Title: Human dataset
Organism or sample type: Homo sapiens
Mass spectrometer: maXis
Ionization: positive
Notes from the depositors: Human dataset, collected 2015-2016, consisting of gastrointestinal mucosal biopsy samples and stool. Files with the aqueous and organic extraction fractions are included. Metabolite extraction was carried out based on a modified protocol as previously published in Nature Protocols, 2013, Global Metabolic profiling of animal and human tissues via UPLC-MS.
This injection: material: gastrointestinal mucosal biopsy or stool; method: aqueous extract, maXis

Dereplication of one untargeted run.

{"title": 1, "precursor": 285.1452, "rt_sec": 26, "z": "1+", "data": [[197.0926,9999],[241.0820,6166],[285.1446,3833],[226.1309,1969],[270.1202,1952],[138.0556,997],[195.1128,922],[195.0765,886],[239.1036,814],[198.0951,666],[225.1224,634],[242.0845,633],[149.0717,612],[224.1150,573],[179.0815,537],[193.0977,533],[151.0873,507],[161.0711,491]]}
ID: C13H20N2O5, [M+H]+: Palythene or an isomer (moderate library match). O(C)C1=C(NC=CC)CC(O)(CO)CC1=NCC(=O)O Ambiguous: CCC=NC1=C(OC)C(=NCC(=O)O)CC(O)(CO)C1 fits too. Class: Organic acids and derivatives > Carboxylic acids and derivatives.
Annotated peaks: m/z 138.0556 C7H8NO2+; m/z 179.0815 C9H11N2O2+; m/z 195.1128 C10H15N2O2+ (C3H6O3 lost); m/z 197.0926 C9H13N2O3+ (C4H8O2 lost); m/z 226.1309 C11H18N2O3+•; m/z 239.1036 C11H15N2O4+ (C2H6O lost); m/z 241.0820 C10H13N2O5+ (C3H8 lost); m/z 270.1202 C12H18N2O5+•; m/z 285.1446 precursor

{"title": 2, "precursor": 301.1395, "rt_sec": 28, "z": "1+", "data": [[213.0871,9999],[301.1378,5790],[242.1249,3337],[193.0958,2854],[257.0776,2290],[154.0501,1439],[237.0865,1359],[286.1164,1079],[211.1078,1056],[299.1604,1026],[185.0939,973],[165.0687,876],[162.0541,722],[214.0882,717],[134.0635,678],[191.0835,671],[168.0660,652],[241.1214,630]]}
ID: Ion C13H21N2O6+, likely [M+H]+ of C13H20N2O6; structure open. Class: Carboxylic acids and derivatives.
Annotated peaks: m/z 154.0501 C7H8NO3+; m/z 162.0541 C9H8NO2+; m/z 168.0660 C8H10NO3+; m/z 211.1078 C10H15N2O3+ (C3H6O3 lost); m/z 213.0871 C9H13N2O4+ (C4H8O2 lost); m/z 237.0865 C11H13N2O4+ (C2H8O2 lost); m/z 242.1249 C11H18N2O4+•; m/z 257.0776 C10H13N2O6+ (C3H8 lost); m/z 286.1164 C12H18N2O6+•; m/z 301.1378 precursor

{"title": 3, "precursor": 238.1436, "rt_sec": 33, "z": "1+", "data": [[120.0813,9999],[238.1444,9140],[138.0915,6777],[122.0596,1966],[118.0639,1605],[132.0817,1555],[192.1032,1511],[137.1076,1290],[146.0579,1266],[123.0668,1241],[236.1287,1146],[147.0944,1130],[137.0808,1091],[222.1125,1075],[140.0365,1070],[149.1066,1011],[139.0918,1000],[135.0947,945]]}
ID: The ion is C13H20NO3+.
Annotated peaks: m/z 120.0813 C8H10N+; m/z 122.0596 C7H8NO+; m/z 132.0817 C9H10N+; m/z 138.0915 C8H12NO+; m/z 222.1125 C12H16NO3+ (CH4 lost); m/z 238.1444 precursor

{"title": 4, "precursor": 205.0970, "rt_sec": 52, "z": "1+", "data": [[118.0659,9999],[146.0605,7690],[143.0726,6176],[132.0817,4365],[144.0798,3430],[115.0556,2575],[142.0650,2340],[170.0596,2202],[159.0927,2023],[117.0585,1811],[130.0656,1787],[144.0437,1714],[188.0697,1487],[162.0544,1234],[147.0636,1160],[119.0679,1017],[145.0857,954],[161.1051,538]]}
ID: Tentative: Tryptophan (C11H12N2O2, [M+H]+), NC(Cc1c[nH]c2ccccc12)C(=O)O, or a close isomer. (Organoheterocyclic compounds > Indoles and derivatives).
Annotated peaks: m/z 118.0659 C8H8N+ (C3H5NO2 lost); m/z 130.0656 C9H8N+ (C2H5NO2 lost); m/z 132.0817 C9H10N+ (C2H3NO2 lost); m/z 142.0650 C10H8N+ (CH5NO2 lost); m/z 143.0726 C10H9N+•; m/z 144.0798 C10H10N+ (CH3NO2 lost); m/z 146.0605 C9H8NO+ (C2H5NO lost); m/z 170.0596 C11H8NO+ (H2O + NH3 lost); m/z 188.0697 C11H10NO2+ (NH3 lost)

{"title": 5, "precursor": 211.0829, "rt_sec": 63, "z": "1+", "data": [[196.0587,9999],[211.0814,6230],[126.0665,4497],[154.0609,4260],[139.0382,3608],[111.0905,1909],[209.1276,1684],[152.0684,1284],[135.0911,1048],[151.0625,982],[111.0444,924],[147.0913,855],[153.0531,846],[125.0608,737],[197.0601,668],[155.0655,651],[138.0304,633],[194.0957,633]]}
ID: The ion is C8H11N4O3+. Class: Imidazopyrimidines.
Annotated peaks: m/z 111.0444 C6H7O2+; m/z 126.0665 C5H8N3O+ (C3H3NO2 lost); m/z 138.0304 C5H4N3O2+ (C3H7NO lost); m/z 152.0684 C6H8N4O+•; m/z 154.0609 C6H8N3O2+ (C2H3NO lost); m/z 196.0587 C7H8N4O3+•; m/z 211.0814 precursor

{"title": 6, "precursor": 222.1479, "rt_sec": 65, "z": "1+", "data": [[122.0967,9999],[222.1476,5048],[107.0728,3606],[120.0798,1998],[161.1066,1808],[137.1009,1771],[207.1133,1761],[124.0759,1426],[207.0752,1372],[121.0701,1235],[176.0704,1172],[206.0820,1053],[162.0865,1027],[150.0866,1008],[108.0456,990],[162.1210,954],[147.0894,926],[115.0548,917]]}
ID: The ion is C13H20NO2+.
Annotated peaks: m/z 107.0728 C7H9N+•; m/z 115.0548 C9H7+; m/z 120.0798 C8H10N+; m/z 122.0967 C8H12N+; m/z 124.0759 C7H10NO+ (C6H10O lost); m/z 222.1476 precursor

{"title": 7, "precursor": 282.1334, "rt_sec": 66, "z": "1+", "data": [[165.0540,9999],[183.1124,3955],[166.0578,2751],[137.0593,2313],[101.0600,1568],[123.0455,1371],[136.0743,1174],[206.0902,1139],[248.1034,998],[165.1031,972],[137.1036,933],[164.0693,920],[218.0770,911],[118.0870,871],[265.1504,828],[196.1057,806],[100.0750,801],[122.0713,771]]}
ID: The ion is C14H20NO5+.
Annotated peaks: m/z 100.0750 C5H10NO+; m/z 101.0600 C5H9O2+; m/z 118.0870 C5H12NO2+; m/z 137.0593 C8H9O2+; m/z 165.0540 C9H9O3+

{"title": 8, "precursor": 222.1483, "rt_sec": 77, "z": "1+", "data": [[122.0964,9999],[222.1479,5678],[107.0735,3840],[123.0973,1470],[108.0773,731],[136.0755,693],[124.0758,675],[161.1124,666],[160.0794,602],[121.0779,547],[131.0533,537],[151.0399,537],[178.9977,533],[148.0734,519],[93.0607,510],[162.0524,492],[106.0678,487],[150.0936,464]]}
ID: The ion is C13H20NO2+.
Annotated peaks: m/z 107.0735 C7H9N+•; m/z 122.0964 C8H12N+; m/z 124.0758 C7H10NO+ (C6H10O lost); m/z 136.0755 C8H10NO+ (C5H10O lost); m/z 222.1479 precursor

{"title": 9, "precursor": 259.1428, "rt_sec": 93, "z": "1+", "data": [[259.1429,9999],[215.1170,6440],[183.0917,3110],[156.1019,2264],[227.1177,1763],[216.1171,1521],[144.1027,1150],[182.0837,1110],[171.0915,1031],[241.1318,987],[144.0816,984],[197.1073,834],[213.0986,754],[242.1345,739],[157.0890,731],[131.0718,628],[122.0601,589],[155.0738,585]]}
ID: Ion formula probably C15H19N2O2+.
Annotated peaks: m/z 122.0601 C7H8NO+; m/z 144.0816 C10H10N+; m/z 144.1027 C7H14NO2+; m/z 156.1019 C8H14NO2+; m/z 157.0890 C11H11N+•; m/z 171.0915 C11H11N2+ (C4H8O2 lost); m/z 182.0837 C12H10N2+•; m/z 183.0917 C12H11N2+ (C3H8O2 lost); m/z 197.1073 C13H13N2+ (C2H6O2 lost); m/z 215.1170 C13H15N2O+ (C2H4O lost); m/z 227.1177 C14H15N2O+ (CH4O lost); m/z 259.1429 precursor

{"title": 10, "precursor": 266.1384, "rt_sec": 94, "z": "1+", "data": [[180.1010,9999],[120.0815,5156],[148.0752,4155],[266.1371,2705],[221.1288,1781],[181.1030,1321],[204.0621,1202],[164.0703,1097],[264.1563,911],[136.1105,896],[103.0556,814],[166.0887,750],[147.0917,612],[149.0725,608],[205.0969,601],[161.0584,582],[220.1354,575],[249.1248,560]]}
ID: The ion is C14H20NO4+.
Annotated peaks: m/z 120.0815 C8H10N+; m/z 148.0752 C9H10NO+; m/z 164.0703 C9H10NO2+; m/z 180.1010 C10H14NO2+ (C4H6O2 lost); m/z 266.1371 precursor

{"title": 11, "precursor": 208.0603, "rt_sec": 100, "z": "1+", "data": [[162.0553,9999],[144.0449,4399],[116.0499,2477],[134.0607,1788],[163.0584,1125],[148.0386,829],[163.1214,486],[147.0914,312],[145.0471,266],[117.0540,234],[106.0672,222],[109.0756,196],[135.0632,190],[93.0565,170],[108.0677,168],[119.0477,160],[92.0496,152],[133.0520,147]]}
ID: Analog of 2-oxo-1,2,3,4-tetrahydroquinoline-4-carboxylic acid (O=C1CC(C(=O)O)c2ccccc2N1); mass difference +15.9949, +O. Likely C10H9NO4, observed as [M+H]+. Likely change: an extra oxygen (hydroxylated or oxidized form). The formula is firmer than the structure.
Annotated peaks: m/z 134.0607 C8H8NO+ (C2H2O3 lost); m/z 144.0449 C9H6NO+ (CH2O2 + H2O lost); m/z 148.0386 C8H6NO2+ (C2H4O2 lost); m/z 162.0553 C9H8NO2+ (CH2O2 lost)

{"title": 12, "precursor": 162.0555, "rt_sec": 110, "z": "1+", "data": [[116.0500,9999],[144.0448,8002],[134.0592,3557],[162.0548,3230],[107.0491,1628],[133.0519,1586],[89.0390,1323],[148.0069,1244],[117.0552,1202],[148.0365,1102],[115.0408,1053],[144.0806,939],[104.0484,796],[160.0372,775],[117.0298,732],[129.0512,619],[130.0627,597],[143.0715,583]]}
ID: The ion is C9H8NO2+. Class: Quinolines and derivatives. May be an in-source fragment.
Annotated peaks: m/z 89.0390 C7H5+ (C2H3NO2 lost); m/z 107.0491 C7H7O+ (C2HNO lost); m/z 115.0408 C8H5N+•; m/z 116.0500 C8H6N+ (CH2O2 lost); m/z 133.0519 C8H7NO+•; m/z 134.0592 C8H8NO+ (CO lost); m/z 144.0448 C9H6NO+ (H2O lost); m/z 162.0548 precursor

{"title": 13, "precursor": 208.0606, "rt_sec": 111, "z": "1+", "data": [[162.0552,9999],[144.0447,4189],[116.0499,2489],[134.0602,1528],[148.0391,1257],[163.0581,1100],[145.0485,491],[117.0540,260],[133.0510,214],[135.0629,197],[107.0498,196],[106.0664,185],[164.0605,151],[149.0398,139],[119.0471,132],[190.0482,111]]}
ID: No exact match. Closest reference: (2-oxo-2,3-dihydro-1H-indol-3-yl)acetic acid, O=C(O)CC1C(=O)Nc2ccccc21 ([M+H]+ 192.0655), shifted by +15.9949 (+O). Ion C10H10NO4+, neutral C10H9NO4. Most simply an extra oxygen (hydroxylated or oxidized form), position undetermined. The link is tentative.
Annotated peaks: m/z 107.0498 C7H7O+; m/z 134.0602 C8H8NO+ (C2H2O3 lost); m/z 144.0447 C9H6NO+ (CH2O2 + H2O lost); m/z 148.0391 C8H6NO2+ (C2H4O2 lost); m/z 162.0552 C9H8NO2+ (CH2O2 lost)

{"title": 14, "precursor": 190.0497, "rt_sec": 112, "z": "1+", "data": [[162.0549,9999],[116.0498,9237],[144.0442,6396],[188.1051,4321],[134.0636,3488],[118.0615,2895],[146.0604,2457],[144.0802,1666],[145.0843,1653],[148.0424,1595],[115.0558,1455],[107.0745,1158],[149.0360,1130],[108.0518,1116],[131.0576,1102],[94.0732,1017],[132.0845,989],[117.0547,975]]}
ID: Ion C10H8NO3+, likely [M+H]+ of C10H7NO3; structure open.
Annotated peaks: m/z 116.0498 C8H6N+ (C2H2O3 lost); m/z 144.0442 C9H6NO+ (CH2O2 lost); m/z 146.0604 C9H8NO+ (CO2 lost); m/z 162.0549 C9H8NO2+ (CO lost)

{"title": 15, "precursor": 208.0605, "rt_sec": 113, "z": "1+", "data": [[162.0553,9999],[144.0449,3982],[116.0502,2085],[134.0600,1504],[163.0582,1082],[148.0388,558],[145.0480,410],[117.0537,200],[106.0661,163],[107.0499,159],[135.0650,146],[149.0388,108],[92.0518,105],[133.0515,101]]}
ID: Ion C10H10NO4+, likely [M+H]+ of C10H9NO4; structure open. Class: Indoles and derivatives.
Annotated peaks: m/z 116.0502 C8H6N+ (C2H4O4 lost); m/z 134.0600 C8H8NO+ (C2H2O3 lost); m/z 144.0449 C9H6NO+ (CH2O2 + H2O lost); m/z 148.0388 C8H6NO2+ (C2H4O2 lost); m/z 162.0553 C9H8NO2+ (CH2O2 lost)
Structure candidates for C10H9NO4 [M+H]+, most likely first: 2-(7-hydroxy-2-oxo-1,3-dihydroindol-3-yl)acetic acid, O=C(O)CC1C(=O)Nc2c(O)cccc21 0.14; 2-(6-hydroxy-2-oxo-1,3-dihydroindol-3-yl)acetic acid, O=C(O)CC1C(=O)Nc2cc(O)ccc21 0.05; 2-(5-hydroxy-2-oxo-1,3-dihydroindol-3-yl)acetic acid, O=C(O)CC1C(=O)Nc2ccc(O)cc21 (in silico) 0.03; other 0.78

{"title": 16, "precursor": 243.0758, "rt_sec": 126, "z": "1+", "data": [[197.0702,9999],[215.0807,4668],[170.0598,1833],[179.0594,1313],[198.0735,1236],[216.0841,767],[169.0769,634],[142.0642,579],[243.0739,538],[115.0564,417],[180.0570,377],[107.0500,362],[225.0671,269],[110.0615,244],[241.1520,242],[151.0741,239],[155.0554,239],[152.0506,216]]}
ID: Ion C13H11N2O3+, likely [M+H]+ of C13H10N2O3; structure open.
Annotated peaks: m/z 142.0642 C10H8N+; m/z 169.0769 C11H9N2+ (C2H2O3 lost); m/z 170.0598 C11H8NO+ (C2H3NO2 lost); m/z 179.0594 C12H7N2+ (CH2O2 + H2O lost); m/z 197.0702 C12H9N2O+ (CH2O2 lost); m/z 215.0807 C12H11N2O2+ (CO lost); m/z 243.0739 precursor
Structure candidates for C13H10N2O3 [M+H]+, most likely first: Cc1nc(C(=O)O)cc2c1[nH]c1ccc(O)cc12 (in silico) 0.08; 5-(6-hydroxy-1H-indol-3-yl)-1H-pyrrole-2-carboxylic acid, O=C(O)c1ccc(-c2c[nH]c3cc(O)ccc23)[nH]1 0.04; Cc1nc(C(=O)O)cc2c1[nH]c1cc(O)ccc12 (in silico) 0.03; 5-(4-hydroxy-1H-indol-3-yl)-1H-pyrrole-2-carboxylic acid, O=C(O)c1ccc(-c2c[nH]c3cccc(O)c23)[nH]1 0.03; other 0.82

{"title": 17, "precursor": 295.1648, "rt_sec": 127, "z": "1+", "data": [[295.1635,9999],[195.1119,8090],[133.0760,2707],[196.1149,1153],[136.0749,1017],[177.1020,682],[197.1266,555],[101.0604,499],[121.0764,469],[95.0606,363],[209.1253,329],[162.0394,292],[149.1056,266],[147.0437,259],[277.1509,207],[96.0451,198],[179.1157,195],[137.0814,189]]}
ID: Ion formula probably C15H23N2O4+.
Annotated peaks: m/z 95.0606 C5H7N2+; m/z 101.0604 C5H9O2+; m/z 121.0764 C7H9N2+; m/z 133.0760 C8H9N2+; m/z 136.0749 C8H10NO+; m/z 177.1020 C10H13N2O+; m/z 195.1119 C10H15N2O2+; m/z 295.1635 precursor

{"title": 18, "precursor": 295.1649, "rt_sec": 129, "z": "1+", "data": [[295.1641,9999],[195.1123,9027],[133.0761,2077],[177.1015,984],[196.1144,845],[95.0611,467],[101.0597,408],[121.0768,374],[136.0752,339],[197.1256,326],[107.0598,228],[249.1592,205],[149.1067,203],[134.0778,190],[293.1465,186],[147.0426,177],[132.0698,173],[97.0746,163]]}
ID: The ion is C15H23N2O4+.
Annotated peaks: m/z 95.0611 C5H7N2+; m/z 101.0597 C5H9O2+; m/z 121.0768 C7H9N2+; m/z 133.0761 C8H9N2+; m/z 177.1015 C10H13N2O+; m/z 195.1123 C10H15N2O2+; m/z 295.1641 precursor

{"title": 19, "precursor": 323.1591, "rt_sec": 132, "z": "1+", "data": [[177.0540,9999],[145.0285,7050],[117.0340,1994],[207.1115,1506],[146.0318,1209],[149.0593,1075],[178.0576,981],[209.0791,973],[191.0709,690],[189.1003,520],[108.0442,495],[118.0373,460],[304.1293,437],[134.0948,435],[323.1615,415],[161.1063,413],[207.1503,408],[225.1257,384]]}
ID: The ion is C16H23N2O5+.
Annotated peaks: m/z 108.0442 C6H6NO+; m/z 117.0340 C8H5O+; m/z 145.0285 C9H5O2+; m/z 149.0593 C9H9O2+; m/z 177.0540 C10H9O3+; m/z 191.0709 C11H11O3+; m/z 207.1115 C11H15N2O2+; m/z 207.1503 C12H19N2O+; m/z 323.1615 precursor

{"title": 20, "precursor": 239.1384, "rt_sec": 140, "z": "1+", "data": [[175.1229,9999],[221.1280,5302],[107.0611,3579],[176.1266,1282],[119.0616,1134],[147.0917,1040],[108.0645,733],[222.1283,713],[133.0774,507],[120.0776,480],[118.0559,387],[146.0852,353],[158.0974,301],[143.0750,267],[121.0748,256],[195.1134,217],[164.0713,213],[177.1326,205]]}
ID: Ion C12H19N2O3+, likely [M+H]+ of C12H18N2O3; structure open.
Annotated peaks: m/z 107.0611 C6H7N2+; m/z 147.0917 C9H11N2+ (C3H8O3 lost); m/z 175.1229 C11H15N2+ (CH2O2 + H2O lost); m/z 221.1280 C12H17N2O2+ (H2O lost)

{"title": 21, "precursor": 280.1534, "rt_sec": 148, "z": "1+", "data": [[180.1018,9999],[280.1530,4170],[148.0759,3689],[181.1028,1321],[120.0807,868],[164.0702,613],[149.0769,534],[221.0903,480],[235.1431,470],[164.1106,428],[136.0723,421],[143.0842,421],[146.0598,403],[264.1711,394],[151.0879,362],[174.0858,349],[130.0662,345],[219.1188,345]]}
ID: The ion is C15H22NO4+.
Annotated peaks: m/z 120.0807 C8H10N+; m/z 146.0598 C9H8NO+; m/z 148.0759 C9H10NO+; m/z 164.0702 C9H10NO2+; m/z 180.1018 C10H14NO2+; m/z 280.1530 precursor

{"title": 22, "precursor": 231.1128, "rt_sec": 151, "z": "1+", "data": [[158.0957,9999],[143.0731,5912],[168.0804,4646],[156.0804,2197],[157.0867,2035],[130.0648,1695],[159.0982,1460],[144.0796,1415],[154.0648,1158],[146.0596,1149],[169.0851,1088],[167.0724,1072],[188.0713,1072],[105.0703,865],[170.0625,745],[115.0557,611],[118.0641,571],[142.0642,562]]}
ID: Formula C13H14N2O2, ion [M+H]+. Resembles Tetrahydroharman-3-carboxylic acid (CC1NC(C(=O)O)Cc2c1[nH]c1ccccc21) but not peak for peak; possibly an isomer. Class: Alkaloids and derivatives / Harmala alkaloids.
Annotated peaks: m/z 130.0648 C9H8N+; m/z 142.0642 C10H8N+ (C3H7NO2 lost); m/z 143.0731 C10H9N+•; m/z 146.0596 C9H8NO+ (C4H7NO lost); m/z 154.0648 C11H8N+ (C2H7NO2 lost); m/z 156.0804 C11H10N+ (C2H5NO2 lost); m/z 158.0957 C11H12N+ (C2H3NO2 lost); m/z 167.0724 C12H9N+•; m/z 168.0804 C12H10N+ (CH5NO2 lost)

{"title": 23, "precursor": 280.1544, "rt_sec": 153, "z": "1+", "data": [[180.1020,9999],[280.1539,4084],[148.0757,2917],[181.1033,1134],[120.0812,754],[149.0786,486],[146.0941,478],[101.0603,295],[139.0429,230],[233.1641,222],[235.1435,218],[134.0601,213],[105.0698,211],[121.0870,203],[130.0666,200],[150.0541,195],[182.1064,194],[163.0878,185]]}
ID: The ion is C15H22NO4+.
Annotated peaks: m/z 120.0812 C8H10N+; m/z 148.0757 C9H10NO+; m/z 180.1020 C10H14NO2+; m/z 280.1539 precursor

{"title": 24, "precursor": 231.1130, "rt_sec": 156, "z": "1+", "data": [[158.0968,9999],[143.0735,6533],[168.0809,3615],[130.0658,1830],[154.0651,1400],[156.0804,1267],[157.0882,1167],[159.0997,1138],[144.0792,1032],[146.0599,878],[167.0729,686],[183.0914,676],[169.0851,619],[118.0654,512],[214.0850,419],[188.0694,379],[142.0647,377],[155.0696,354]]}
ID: C13H14N2O2, seen as [M+H]+. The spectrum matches Tetrahydroharman-3-carboxylic acid, c1ccc2[nH]c3c(c2c1)CC(C(=O)O)NC3C (MSI level 2). Belongs to Alkaloids and derivatives > Harmala alkaloids.
Annotated peaks: m/z 118.0654 C8H8N+; m/z 130.0658 C9H8N+ indolylmethyl (quinolinium); m/z 142.0647 C10H8N+ (C3H7NO2 lost); m/z 143.0735 C10H9N+•; m/z 146.0599 C9H8NO+ (C4H7NO lost); m/z 154.0651 C11H8N+ (C2H7NO2 lost); m/z 156.0804 C11H10N+ (C2H5NO2 lost); m/z 157.0882 C11H11N+•; m/z 158.0968 C11H12N+ (C2H3NO2 lost); m/z 168.0809 C12H10N+ (CH5NO2 lost); m/z 214.0850 C13H12NO2+ (NH3 lost)

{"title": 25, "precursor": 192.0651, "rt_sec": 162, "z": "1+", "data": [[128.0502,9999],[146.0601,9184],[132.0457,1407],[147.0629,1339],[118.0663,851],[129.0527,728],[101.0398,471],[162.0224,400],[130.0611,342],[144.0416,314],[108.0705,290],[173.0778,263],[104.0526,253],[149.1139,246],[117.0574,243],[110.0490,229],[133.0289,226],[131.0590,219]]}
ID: The ion is C10H10NO3+. This ion alone may not settle the call.
Annotated peaks: m/z 128.0502 C9H6N+ (CH2O2 + H2O lost); m/z 146.0601 C9H8NO+ (CH2O2 lost)

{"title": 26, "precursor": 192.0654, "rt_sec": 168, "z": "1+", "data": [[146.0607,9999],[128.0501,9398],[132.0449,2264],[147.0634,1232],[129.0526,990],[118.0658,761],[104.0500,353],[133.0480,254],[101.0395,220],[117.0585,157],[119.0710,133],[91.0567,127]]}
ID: C10H9NO3, seen as [M+H]+. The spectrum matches (2-oxo-2,3-dihydro-1H-indol-3-yl)acetic acid, O=C1Nc2ccccc2C1CC(=O)O (MSI level 2). Belongs to Organoheterocyclic compounds > Indoles and derivatives.
Annotated peaks: m/z 101.0395 C8H5+ (C2H5NO3 lost); m/z 104.0500 C7H6N+ (C3H4O3 lost); m/z 118.0658 C8H8N+ (C2H2O3 lost); m/z 128.0501 C9H6N+ (CH2O2 + H2O lost); m/z 132.0449 C8H6NO+ (C2H4O2 lost); m/z 146.0607 C9H8NO+ (CH2O2 lost)

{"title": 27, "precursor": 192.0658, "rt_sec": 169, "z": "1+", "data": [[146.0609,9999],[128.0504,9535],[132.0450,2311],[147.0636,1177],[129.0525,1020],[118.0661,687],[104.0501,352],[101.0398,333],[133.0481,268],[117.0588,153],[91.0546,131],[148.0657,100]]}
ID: [M+H]+, C10H9NO3, O=C(O)CC1C(=O)Nc2ccccc21, (2-oxo-2,3-dihydro-1H-indol-3-yl)acetic acid [level 2]. (Organoheterocyclic compounds / Indoles and derivatives).
Annotated peaks: m/z 91.0546 C7H7+ benzyl/tropylium; m/z 104.0501 C7H6N+ (C3H4O3 lost); m/z 118.0661 C8H8N+ (C2H2O3 lost); m/z 128.0504 C9H6N+ (CH2O2 + H2O lost); m/z 132.0450 C8H6NO+ (C2H4O2 lost); m/z 146.0609 C9H8NO+ (CH2O2 lost)

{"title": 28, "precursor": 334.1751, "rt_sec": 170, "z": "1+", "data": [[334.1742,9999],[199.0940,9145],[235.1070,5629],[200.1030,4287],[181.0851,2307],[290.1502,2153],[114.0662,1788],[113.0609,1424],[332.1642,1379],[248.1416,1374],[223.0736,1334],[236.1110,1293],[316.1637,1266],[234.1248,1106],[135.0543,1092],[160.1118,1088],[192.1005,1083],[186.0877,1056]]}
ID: Formula C17H23N3O4 ([M+H]+), rings plus double bonds: 8. No structure assigned.
Annotated peaks: m/z 114.0662 C4H8N3O+; m/z 135.0543 C7H7N2O+; m/z 160.1118 C11H14N+; m/z 181.0851 C10H13O3+; m/z 186.0877 C7H12N3O3+; m/z 199.0940 C8H13N3O3+•; m/z 200.1030 C8H14N3O3+; m/z 235.1070 C12H15N2O3+ (C5H9NO lost); m/z 248.1416 C15H20O3+•; m/z 290.1502 C15H20N3O3+ (C2H4O lost); m/z 316.1637 C17H22N3O3+ (H2O lost); m/z 334.1742 precursor

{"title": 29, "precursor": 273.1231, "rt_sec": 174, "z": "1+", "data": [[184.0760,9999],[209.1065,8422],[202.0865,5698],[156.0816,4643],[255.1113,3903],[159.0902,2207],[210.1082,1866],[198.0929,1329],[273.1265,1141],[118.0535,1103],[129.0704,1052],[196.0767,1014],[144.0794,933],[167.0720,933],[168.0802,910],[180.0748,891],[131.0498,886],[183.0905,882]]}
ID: The ion is best explained as C15H17N2O3+.
Annotated peaks: m/z 118.0535 C7H6N2+•; m/z 129.0704 C10H9+; m/z 131.0498 C9H7O+; m/z 156.0816 C11H10N+; m/z 168.0802 C12H10N+; m/z 184.0760 C12H10NO+ (C3H7NO2 lost); m/z 196.0767 C13H10NO+ (C2H7NO2 lost); m/z 202.0865 C12H12NO2+ (C3H5NO lost); m/z 209.1065 C14H13N2+ (CH2O2 + H2O lost); m/z 255.1113 C15H15N2O2+ (H2O lost); m/z 273.1265 precursor
